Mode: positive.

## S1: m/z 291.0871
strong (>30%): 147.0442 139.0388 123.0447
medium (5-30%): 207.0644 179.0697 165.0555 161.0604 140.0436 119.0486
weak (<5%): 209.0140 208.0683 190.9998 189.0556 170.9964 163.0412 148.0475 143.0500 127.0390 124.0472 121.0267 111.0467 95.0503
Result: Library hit: epicatechin; C15H14O6; [M+H]+; Oc1cc(O)c2c(c1)OC(c1ccc(O)c(O)c1)C(O)C2. Ambiguous: 3`,4,4`,5,7-Pentahydroxyflavan (Oc1cc(O)c2c(c1)OC(c1ccc(O)c(O)c1)CC2O) fits too. (Phenylpropanoids and polyketides / Flavonoids). Retention time: 137 s.
Peak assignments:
- 189.0556 C11H9O3+ (C4H6O3 lost)
- 179.0697 C10H11O3+ (C5H4O3 lost)
- 165.0555 C9H9O3+ (C6H6O3 lost)
- 161.0604 C10H9O2+ (C5H6O4 lost)
- 147.0442 C9H7O2+ (C6H8O4 lost)
- 143.0500 C10H7O+ (C5H8O5 lost)
- 139.0388 C7H7O3+ (C8H8O3 lost)
- 127.0390 C6H7O3+ (C9H8O3 lost)
- 123.0447 C7H7O2+ (C8H8O4 lost)
- 119.0486 C8H7O+ (C7H8O5 lost)

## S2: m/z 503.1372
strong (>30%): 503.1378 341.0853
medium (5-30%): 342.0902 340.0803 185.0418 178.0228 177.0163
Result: Ion C19H28NaO14+, likely [M+Na]+ of C19H28O14; structure open. Likely class: Organooxygen compounds. Retention time: 29 s.
Possible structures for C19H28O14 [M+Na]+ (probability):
- COc1cc(O)cc(OC2OC(CO)C(O)C(O)C2O)c1OC1OC(CO)C(O)C(O)C1O (in silico) 0.11
- COc1c(OC2OC(CO)C(O)C(O)C2O)ccc(OC2OC(CO)C(O)C(O)C2O)c1O (in silico) 0.04
- COc1cc(OC2OC(CO)C(O)C(O)C2O)cc(O)c1OC1OC(CO)C(O)C(O)C1O (in silico) 0.04
- not listed 0.81
Peak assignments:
- 503.1378 precursor
- 341.0853 C13H18NaO9+ (C6H10O5 lost)
- 185.0418 C6H10NaO5+
- 177.0163 C7H6NaO4+

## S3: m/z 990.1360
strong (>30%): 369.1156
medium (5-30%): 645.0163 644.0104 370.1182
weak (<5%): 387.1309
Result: Not annotated. Retention time: 177 s.

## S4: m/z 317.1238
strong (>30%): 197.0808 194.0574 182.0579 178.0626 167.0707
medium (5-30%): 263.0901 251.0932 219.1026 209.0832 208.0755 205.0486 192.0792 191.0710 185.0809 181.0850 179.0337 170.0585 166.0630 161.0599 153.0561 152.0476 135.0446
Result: Ion C14H21O8+, likely [M+H]+ of C14H20O8; structure open. Retention time: 190 s.
Peak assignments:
- 219.1026 C13H15O3+ (CH6O5 lost)
- 197.0808 C10H13O4+ (C4H8O4 lost)
- 194.0574 C10H10O4+•
- 192.0792 C11H12O3+•
- 191.0710 C11H11O3+ (C3H10O5 lost)
- 185.0809 C9H13O4+ (C5H8O4 lost)
- 182.0579 C9H10O4+•
- 178.0626 C10H10O3+•
- 170.0585 C8H10O4+•
- 167.0707 C9H11O3+ (C5H10O5 lost)
- 166.0630 C9H10O3+•
- 161.0599 C10H9O2+ (C4H12O6 lost)
- 152.0476 C8H8O3+•
- 135.0446 C8H7O2+ (C6H14O6 lost)

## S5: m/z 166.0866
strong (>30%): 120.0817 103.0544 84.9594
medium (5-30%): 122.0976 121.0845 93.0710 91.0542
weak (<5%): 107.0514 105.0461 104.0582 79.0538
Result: [M+H]+ of Phenylalanine (C9H11NO2); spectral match. C(N)(Cc1ccccc1)C(=O)O A positional isomer or stereoisomer could give the same spectrum. Retention time: 33 s.
Peak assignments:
- 120.0817 C8H10N+ phenylalanine immonium
- 103.0544 C8H7+ (CH5NO2 lost)
- 91.0542 C7H7+ benzyl/tropylium
- 79.0538 C6H7+ (*c1ccccc1)

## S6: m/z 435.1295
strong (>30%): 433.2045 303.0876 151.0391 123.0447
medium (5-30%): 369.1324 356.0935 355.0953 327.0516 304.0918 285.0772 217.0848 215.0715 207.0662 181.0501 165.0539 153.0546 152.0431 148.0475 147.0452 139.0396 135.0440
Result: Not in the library, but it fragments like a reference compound (OCC1OC(Oc2cc(O)c3c(c2)OC(c2ccc(O)c(O)c2)C(O)C3)C(O)C1O) offset by +12.0000 = +C. (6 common, 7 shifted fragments) Formula C21H22O10, [M+H]+. The scaffold is a hypothesis. Retention time: 201 s.
Peak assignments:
- 303.0876 C16H15O6+ (C5H8O4 lost)
- 285.0772 C16H13O5+ (C5H10O5 lost)
- 207.0662 C11H11O4+
- 181.0501 C9H9O4+
- 165.0539 C9H9O3+
- 153.0546 C8H9O3+
- 151.0391 C8H7O3+
- 147.0452 C9H7O2+
- 139.0396 C7H7O3+
- 135.0440 C8H7O2+
- 123.0447 C7H7O2+

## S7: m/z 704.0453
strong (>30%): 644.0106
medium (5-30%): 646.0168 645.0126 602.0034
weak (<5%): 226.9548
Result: Level 4: C19H21ClF3N3O20 | [M+H]+. Retention time: 8 s.
Peak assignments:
- 644.0106 C18H18ClF3NO19+ (CH4N2O lost)
- 602.0034 C16H16ClF3NO18+ (C3H6N2O2 lost)

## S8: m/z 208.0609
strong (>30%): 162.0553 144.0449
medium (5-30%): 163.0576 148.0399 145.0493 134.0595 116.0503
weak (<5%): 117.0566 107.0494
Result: Ion C10H10NO4+, likely [M+H]+ of C10H9NO4; structure open. Likely class: Indoles and derivatives. Retention time: 51 s.
Possible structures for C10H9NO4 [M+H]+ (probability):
- 2-(7-hydroxy-2-oxo-1,3-dihydroindol-3-yl)acetic acid, O=C(O)CC1C(=O)Nc2c(O)cccc21 0.14
- 2-(6-hydroxy-2-oxo-1,3-dihydroindol-3-yl)acetic acid, O=C(O)CC1C(=O)Nc2cc(O)ccc21 0.05
- 2-(5-hydroxy-2-oxo-1,3-dihydroindol-3-yl)acetic acid, O=C(O)CC1C(=O)Nc2ccc(O)cc21 (in silico) 0.03
- not listed 0.78
Peak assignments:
- 162.0553 C9H8NO2+ (CH2O2 lost)
- 148.0399 C8H6NO2+ (C2H4O2 lost)
- 144.0449 C9H6NO+ (CH2O2 + H2O lost)
- 134.0595 C8H8NO+ (C2H2O3 lost)
- 116.0503 C8H6N+ (C2H4O4 lost)

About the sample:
Sample origin: Homo sapiens
Mass spectrometer: maXis
Study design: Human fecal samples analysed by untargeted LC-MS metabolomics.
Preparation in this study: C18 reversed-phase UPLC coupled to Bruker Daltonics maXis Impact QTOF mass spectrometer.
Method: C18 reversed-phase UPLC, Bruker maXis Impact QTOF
Material: feces
Title: ONR - Human- QTOF
